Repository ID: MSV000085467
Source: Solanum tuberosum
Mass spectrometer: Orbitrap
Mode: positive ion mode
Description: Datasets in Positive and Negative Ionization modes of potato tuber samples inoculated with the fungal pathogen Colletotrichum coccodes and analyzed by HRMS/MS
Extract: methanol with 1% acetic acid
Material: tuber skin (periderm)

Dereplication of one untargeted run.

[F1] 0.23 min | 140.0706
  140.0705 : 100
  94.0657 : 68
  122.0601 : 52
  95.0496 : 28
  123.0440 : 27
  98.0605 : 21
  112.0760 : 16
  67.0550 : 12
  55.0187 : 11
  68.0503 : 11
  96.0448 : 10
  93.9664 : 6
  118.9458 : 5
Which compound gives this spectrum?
Ion formula C7H10NO2+; adduct and structure open.
Peaks: m/z 55.0187 C3H3O+; m/z 67.0550 C5H7+; m/z 68.0503 C4H6N+; m/z 94.0657 C6H8N+; m/z 95.0496 C6H7O+; m/z 96.0448 C5H6NO+; m/z 98.0605 C5H8NO+; m/z 112.0760 C6H10NO+; m/z 122.0601 C7H8NO+; m/z 123.0440 C7H7O2+; m/z 140.0705 C7H10NO2+ precursor

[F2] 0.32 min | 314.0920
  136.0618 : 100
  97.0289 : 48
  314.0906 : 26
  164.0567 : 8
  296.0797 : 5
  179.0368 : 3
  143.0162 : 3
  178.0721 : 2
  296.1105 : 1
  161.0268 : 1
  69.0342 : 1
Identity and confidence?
C11H15N5O4S, seen as [M+H]+. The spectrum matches 5'-Deoxy-5'-(methylsulfinyl)adenosine, OC1C(O)C(CS(C)=O)OC1n1cnc2c(N)ncnc21 (MSI level 2). A positional isomer or stereoisomer could give the same spectrum. Belongs to Nucleosides, nucleotides, and analogues / 5'-deoxyribonucleosides.
Peaks: m/z 69.0342 C4H5O+; m/z 97.0289 C5H5O2+; m/z 136.0618 C5H6N5+ protonated adenine; m/z 143.0162 C6H7O2S+; m/z 164.0567 C6H6N5O+; m/z 178.0721 C7H8N5O+; m/z 314.0906 C11H16N5O4S+ precursor

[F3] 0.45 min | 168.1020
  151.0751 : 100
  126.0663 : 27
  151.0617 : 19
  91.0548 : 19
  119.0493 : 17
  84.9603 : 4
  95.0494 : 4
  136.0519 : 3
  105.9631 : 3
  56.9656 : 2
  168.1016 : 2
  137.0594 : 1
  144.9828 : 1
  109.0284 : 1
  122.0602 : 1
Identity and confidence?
Ion formula C9H14NO2+; adduct and structure open. Class: Phenols.
Peaks: m/z 91.0548 C7H7+; m/z 119.0493 C8H7O+; m/z 151.0751 C9H11O2+; m/z 168.1016 C9H14NO2+ precursor

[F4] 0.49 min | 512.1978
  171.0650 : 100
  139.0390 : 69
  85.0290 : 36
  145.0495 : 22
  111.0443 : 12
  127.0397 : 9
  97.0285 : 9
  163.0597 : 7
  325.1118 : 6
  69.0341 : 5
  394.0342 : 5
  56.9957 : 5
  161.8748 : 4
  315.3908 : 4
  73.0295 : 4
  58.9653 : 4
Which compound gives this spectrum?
Ion C20H34NO14+, likely [M+NH4]+ of C20H30O14; structure open. Class: Organooxygen compounds.
Peaks: m/z 69.0341 C4H5O+; m/z 73.0295 C3H5O2+; m/z 85.0290 C4H5O2+; m/z 97.0285 C5H5O2+; m/z 111.0443 C6H7O2+; m/z 127.0397 C6H7O3+; m/z 139.0390 C7H7O3+; m/z 145.0495 C6H9O4+; m/z 163.0597 C6H11O5+; m/z 171.0650 C8H11O4+

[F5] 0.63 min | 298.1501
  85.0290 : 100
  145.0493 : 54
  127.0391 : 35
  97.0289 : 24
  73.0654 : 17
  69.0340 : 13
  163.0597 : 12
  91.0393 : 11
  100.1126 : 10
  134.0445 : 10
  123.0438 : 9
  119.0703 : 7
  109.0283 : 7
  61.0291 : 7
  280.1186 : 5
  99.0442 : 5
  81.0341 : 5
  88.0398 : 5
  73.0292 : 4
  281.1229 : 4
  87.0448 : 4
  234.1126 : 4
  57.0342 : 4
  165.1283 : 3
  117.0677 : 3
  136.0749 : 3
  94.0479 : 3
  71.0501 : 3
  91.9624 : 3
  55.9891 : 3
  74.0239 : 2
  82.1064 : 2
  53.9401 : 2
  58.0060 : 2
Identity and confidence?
Ion C11H24NO8+, likely [M+NH4]+ of C11H20O8; structure open. Class: Fatty Acyls.
Peaks: m/z 61.0291 C2H5O2+; m/z 69.0340 C4H5O+; m/z 73.0292 C3H5O2+; m/z 73.0654 C4H9O+; m/z 81.0341 C5H5O+; m/z 85.0290 C4H5O2+; m/z 87.0448 C4H7O2+; m/z 91.0393 C3H7O3+; m/z 97.0289 C5H5O2+; m/z 99.0442 C5H7O2+; m/z 109.0283 C6H5O2+; m/z 119.0703 C5H11O3+; m/z 123.0438 C7H7O2+; m/z 127.0391 C6H7O3+; m/z 145.0493 C6H9O4+; m/z 163.0597 C6H11O5+; m/z 281.1229 C11H21O8+

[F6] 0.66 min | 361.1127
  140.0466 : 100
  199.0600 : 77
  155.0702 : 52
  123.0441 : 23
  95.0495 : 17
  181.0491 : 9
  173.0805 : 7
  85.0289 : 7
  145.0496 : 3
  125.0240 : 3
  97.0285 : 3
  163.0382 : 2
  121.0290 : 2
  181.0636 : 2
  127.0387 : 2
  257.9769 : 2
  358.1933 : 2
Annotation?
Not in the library, but it fragments like 1-O-(3,4,5-Trimethoxybenzoyl)-b-D-glucopyranoside (COc1cc(C(=O)OC2OC(CO)C(O)C(O)C2O)cc(OC)c1OC) offset by -14.0157 = -CH2. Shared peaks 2, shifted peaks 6. So [M+H]+ of C15H20O10. Most simply one CH2 fewer (demethylated form or lower homolog), position undetermined. The formula is firmer than the structure.
Peaks: m/z 95.0495 C6H7O+; m/z 97.0285 C5H5O2+; m/z 123.0441 C7H7O2+; m/z 125.0240 C6H5O3+; m/z 140.0466 C7H8O3+•; m/z 155.0702 C8H11O3+; m/z 181.0491 C9H9O4+; m/z 199.0600 C9H11O5+

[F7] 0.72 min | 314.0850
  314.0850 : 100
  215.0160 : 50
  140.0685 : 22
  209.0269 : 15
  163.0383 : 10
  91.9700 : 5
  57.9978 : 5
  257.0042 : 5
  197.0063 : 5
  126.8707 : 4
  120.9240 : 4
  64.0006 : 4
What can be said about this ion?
Ion C11H17NNaO8+, likely [M+Na]+ of C11H17NO8; structure open. Class: Carboxylic acids and derivatives.
Structure candidates for C11H17NO8 [M+Na]+, most likely first: CC(C)C(N)C(=O)OC(CC(=O)O)(CC(=O)O)C(=O)O, p=0.23; CC(C)C(NC(=O)C(O)(CC(=O)O)CC(=O)O)C(=O)O (in silico), p=0.06; not listed, p=0.71
Peaks: m/z 140.0685 C5H11NNaO2+; m/z 163.0383 C9H7O3+; m/z 197.0063 C6H6NaO6+; m/z 209.0269 C4H10NaO8+; m/z 215.0160 C6H8NaO7+; m/z 314.0850 C11H17NNaO8+ precursor

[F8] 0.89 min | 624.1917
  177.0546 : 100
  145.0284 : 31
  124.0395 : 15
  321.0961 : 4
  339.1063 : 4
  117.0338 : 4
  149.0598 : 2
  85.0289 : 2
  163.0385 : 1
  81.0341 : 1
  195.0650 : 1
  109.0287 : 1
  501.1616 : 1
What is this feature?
Ion formula C28H34NO15+; adduct and structure open.
Peaks: m/z 124.0395 C6H6NO2+; m/z 145.0284 C9H5O2+; m/z 177.0546 C10H9O3+; m/z 321.0961 C16H17O7+

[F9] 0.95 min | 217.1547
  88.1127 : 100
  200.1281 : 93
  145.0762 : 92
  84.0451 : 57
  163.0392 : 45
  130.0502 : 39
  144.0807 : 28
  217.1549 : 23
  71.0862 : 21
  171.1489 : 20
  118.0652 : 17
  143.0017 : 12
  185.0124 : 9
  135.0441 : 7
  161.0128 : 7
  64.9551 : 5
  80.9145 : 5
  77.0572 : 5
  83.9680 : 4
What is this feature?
Ion C10H21N2O3+, likely [M+H]+ of C10H20N2O3; structure open. Class: Carboxylic acids and derivatives.
Structure candidates for C10H20N2O3 [M+H]+, most likely first: 2-amino-5-oxo-5-(pentylamino)pentanoic acid, CCCCCNC(=O)CCC(N)C(=O)O, p=0.17; CC(C)CCNC(=O)CCC(N)C(=O)O (in silico), p=0.08; 2-amino-5-(2-methylbutylamino)-5-oxopentanoic acid, CCC(C)CNC(=O)CCC(N)C(=O)O (in silico), p=0.05; not listed, p=0.70
Peaks: m/z 71.0862 C5H11+; m/z 84.0451 C4H6NO+; m/z 88.1127 C5H14N+; m/z 118.0652 C8H8N+; m/z 130.0502 C5H8NO3+; m/z 171.1489 C9H19N2O+; m/z 200.1281 C10H18NO3+; m/z 217.1549 C10H21N2O3+ precursor

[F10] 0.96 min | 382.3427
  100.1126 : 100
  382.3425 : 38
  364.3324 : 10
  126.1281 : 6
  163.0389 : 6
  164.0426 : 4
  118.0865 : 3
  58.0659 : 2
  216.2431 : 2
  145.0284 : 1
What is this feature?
Ion C22H44N3O2+, likely [M+H]+ of C22H43N3O2; structure open.
Peaks: m/z 100.1126 C6H14N+; m/z 126.1281 C8H16N+; m/z 364.3324 C22H42N3O+; m/z 382.3425 C22H44N3O2+ precursor

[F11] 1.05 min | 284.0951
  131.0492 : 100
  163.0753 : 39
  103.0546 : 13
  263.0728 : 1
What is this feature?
Ion formula C13H18NO4S+; adduct and structure open. Class: Carboxylic acids and derivatives.
Peaks: m/z 103.0546 C8H7+; m/z 131.0492 C9H7O+; m/z 163.0753 C10H11O2+

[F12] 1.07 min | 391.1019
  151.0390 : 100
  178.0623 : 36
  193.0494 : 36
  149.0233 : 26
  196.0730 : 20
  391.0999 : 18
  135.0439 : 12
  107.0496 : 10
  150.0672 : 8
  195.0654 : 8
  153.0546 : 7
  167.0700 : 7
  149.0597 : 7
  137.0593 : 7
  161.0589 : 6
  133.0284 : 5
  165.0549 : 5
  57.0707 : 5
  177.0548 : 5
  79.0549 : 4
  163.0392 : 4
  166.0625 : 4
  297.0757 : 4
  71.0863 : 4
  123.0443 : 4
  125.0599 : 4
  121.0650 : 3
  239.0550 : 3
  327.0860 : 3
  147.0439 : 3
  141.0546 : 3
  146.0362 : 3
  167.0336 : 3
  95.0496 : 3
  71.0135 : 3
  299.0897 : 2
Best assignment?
Tentative composition C19H19O9+.
Peaks: m/z 57.0707 C4H9+; m/z 71.0863 C5H11+; m/z 79.0549 C6H7+; m/z 107.0496 C7H7O+; m/z 123.0443 C7H7O2+; m/z 133.0284 C8H5O2+; m/z 135.0439 C8H7O2+; m/z 137.0593 C8H9O2+; m/z 149.0233 C8H5O3+; m/z 149.0597 C9H9O2+; m/z 151.0390 C8H7O3+; m/z 153.0546 C8H9O3+; m/z 163.0392 C9H7O3+; m/z 165.0549 C9H9O3+; m/z 167.0700 C9H11O3+; m/z 177.0548 C10H9O3+; m/z 178.0623 C10H10O3+•; m/z 193.0494 C10H9O4+; m/z 195.0654 C10H11O4+; m/z 196.0730 C10H12O4+•; m/z 297.0757 C17H13O5+; m/z 391.0999 C19H19O9+ precursor

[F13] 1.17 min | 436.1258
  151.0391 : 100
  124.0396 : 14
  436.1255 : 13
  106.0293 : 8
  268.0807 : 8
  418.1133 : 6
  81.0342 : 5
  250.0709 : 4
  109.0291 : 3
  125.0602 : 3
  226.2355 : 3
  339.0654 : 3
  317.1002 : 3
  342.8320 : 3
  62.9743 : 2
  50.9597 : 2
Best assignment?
Ion C20H22NO10+, likely [M+H]+ of C20H21NO10; structure open.
Peaks: m/z 81.0342 C5H5O+; m/z 106.0293 C6H4NO+; m/z 124.0396 C6H6NO2+; m/z 151.0391 C8H7O3+; m/z 418.1133 C20H20NO9+; m/z 436.1255 C20H22NO10+ precursor

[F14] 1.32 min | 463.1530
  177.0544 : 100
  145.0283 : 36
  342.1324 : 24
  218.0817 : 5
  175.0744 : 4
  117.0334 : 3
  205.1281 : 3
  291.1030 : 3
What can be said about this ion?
Ion C22H27N2O7S+, likely [M+H]+ of C22H26N2O7S; structure open. Class: Carboxylic acids and derivatives.
Structure candidates for C22H26N2O7S [M+H]+, most likely first: COc1cc(C=CC(=O)NCC(SCC(N)C(=O)O)c2ccc(O)c(OC)c2)ccc1O (in silico), p=0.14; not listed, p=0.86
Peaks: m/z 145.0283 C9H5O2+; m/z 177.0544 C10H9O3+; m/z 218.0817 C12H12NO3+

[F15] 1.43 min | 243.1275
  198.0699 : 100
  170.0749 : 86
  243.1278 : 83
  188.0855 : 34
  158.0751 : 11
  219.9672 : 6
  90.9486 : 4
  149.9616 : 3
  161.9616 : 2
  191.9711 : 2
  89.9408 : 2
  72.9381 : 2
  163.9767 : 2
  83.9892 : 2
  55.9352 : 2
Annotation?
Ion C10H19N4OS+, likely [M+H]+ of C10H18N4OS; structure open.
Structure candidates for C10H18N4OS [M+H]+, most likely first: CCNC(=O)CSc1n[nH]c(C(C)(C)C)n1, p=0.31; CN(C)C(=O)CSc1n[nH]c(C(C)(C)C)n1, p=0.25; not listed, p=0.44
Peaks: m/z 158.0751 C6H12N3S+; m/z 170.0749 C7H12N3S+; m/z 188.0855 C7H14N3OS+; m/z 198.0699 C8H12N3OS+; m/z 243.1278 C10H19N4OS+ precursor

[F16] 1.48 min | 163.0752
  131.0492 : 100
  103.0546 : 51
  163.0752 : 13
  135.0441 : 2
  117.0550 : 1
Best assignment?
Ion C10H11O2+, likely [M+H]+ of C10H10O2; structure open.
Structure candidates, most likely first: Methylcinnamate, COC(=O)C=Cc1ccccc1 as [M+H]+, p=0.30; Coniferyl alcohol, COc1cc(C=CCO)ccc1O as [M+H-H2O]+, p=0.06; 2-(3-hydroxyprop-1-en-1-yl)-5-methoxyphenol, COc1ccc(C=CCO)c(O)c1 as [M+H-H2O]+, p=0.04; 5-[(E)-3-hydroxyprop-1-enyl]-2-methoxyphenol, COc1ccc(C=CCO)cc1O as [M+H-H2O]+, p=0.03; not listed, p=0.57
Peaks: m/z 103.0546 C8H7+; m/z 131.0492 C9H7O+; m/z 163.0752 C10H11O2+ precursor

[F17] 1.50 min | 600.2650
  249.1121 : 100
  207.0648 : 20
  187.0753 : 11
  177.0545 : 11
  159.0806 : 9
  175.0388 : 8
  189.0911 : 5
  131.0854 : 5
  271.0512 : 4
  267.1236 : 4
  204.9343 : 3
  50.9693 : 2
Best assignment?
C28H38O13, [M+NH4]+: Lyoniresinol 9'-glucoside or an isomer (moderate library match). COc1cc(C2c3c(cc(OC)c(O)c3OC)CC(CO)C2COC2OC(CO)C(O)C(O)C2O)cc(OC)c1O The isomer COc1cc(C2c3cc(OC)c(OC4OC(CO)C(O)C(O)C4O)c(OC)c3CC(CO)C2CO)cc(OC)c1O fits about as well. Compound class: Lignans, neolignans and related compounds / Lignan glycosides.
Peaks: m/z 131.0854 C10H11+; m/z 159.0806 C11H11O+; m/z 187.0753 C12H11O2+; m/z 189.0911 C12H13O2+; m/z 249.1121 C14H17O4+; m/z 267.1236 C14H19O5+

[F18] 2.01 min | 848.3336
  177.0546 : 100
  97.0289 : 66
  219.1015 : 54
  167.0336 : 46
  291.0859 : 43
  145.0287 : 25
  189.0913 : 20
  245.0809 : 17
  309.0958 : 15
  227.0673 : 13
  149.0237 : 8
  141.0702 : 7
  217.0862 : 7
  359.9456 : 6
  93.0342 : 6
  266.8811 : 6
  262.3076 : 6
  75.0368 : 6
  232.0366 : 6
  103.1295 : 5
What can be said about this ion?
Ion C41H54NO18+, likely [M+NH4]+ of C41H50O18; structure open. Class: Lignan glycosides.
Peaks: m/z 93.0342 C6H5O+; m/z 97.0289 C5H5O2+; m/z 141.0702 C11H9+; m/z 145.0287 C9H5O2+; m/z 149.0237 C8H5O3+; m/z 167.0336 C8H7O4+; m/z 177.0546 C10H9O3+; m/z 189.0913 C12H13O2+; m/z 217.0862 C13H13O3+; m/z 219.1015 C13H15O3+; m/z 245.0809 C14H13O4+; m/z 291.0859 C15H15O6+
